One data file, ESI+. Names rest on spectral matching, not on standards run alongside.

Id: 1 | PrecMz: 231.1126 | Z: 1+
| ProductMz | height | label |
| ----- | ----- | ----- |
| 84.960 | 14 |  |
| 130.065 | 17 | C9H8N+ |
| 142.123 | 12 |  |
| 146.060 | 19 | C9H8NO+ loss of C4H7NO |
| 158.096 | 100 | C11H12N+ loss of C2H3NO2 |
| 168.081 | 17 | C12H10N+ loss of CH5NO2 |
| 188.071 | 29 | C11H10NO2+ loss of C2H5N |
| 208.955 | 12 |  |
| 214.086 | 29 | C13H12NO2+ loss of NH3 |
| 231.113 | 16 | precursor |
//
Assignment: C13H14N2O2, [M+H]+: Tetrahydroharman-3-carboxylic acid or an isomer (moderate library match). CC1NC(C(=O)O)Cc2c1[nH]c1ccccc21. tR 133 s.

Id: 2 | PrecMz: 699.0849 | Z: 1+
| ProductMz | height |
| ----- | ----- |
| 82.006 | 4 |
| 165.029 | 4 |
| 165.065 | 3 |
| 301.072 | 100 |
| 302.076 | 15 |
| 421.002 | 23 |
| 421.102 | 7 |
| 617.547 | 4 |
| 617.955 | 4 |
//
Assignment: Not annotated. tR 136 s.

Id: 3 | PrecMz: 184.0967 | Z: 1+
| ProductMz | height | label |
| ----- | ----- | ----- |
| 84.960 | 71 |  |
| 102.970 | 15 |  |
| 110.060 | 17 | C6H8NO+ loss of C3H6O2 |
| 113.964 | 11 |  |
| 121.023 | 24 |  |
| 124.076 | 100 | C7H10NO+ loss of C2H4O2 |
| 138.091 | 28 | C8H12NO+ loss of CH2O2 |
| 166.086 | 29 | C9H12NO2+ loss of H2O |
| 177.022 | 13 |  |
| 184.097 | 64 | precursor |
//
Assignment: Composition C9H14NO3+; not identified further. tR 137 s.

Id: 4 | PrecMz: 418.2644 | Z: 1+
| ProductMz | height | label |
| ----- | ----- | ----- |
| 57.034 | 7 | C3H5O+ |
| 87.044 | 20 | C4H7O2+ |
| 89.060 | 100 | C4H9O2+ |
| 101.060 | 12 | C5H9O2+ |
| 103.039 | 13 | C4H7O3+ |
| 119.070 | 7 | C5H11O3+ |
| 133.086 | 58 |  |
| 140.068 | 6 |  |
| 177.112 | 13 | C8H17O4+ |
| 401.239 | 14 | C17H37O10+ loss of NH3 |
//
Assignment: Ion C17H40NO10+, likely [M+NH4]+ of C17H36O10; structure open. tR 140 s.

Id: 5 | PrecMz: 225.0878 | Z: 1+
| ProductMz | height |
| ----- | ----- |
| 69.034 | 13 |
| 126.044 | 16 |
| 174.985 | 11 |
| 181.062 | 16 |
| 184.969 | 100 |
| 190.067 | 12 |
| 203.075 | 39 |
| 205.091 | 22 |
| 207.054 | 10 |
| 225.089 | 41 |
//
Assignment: Unknown. tR 143 s.

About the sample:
Organism or sample type: Homo sapiens
Instrument: Q Exactive
Study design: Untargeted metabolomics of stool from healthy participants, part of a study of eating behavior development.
Material: stool
Extract: ethanol-water (9:1)
Clinical group: healthy
Method: C18 RP-UHPLC, Q Exactive, positive mode
Project: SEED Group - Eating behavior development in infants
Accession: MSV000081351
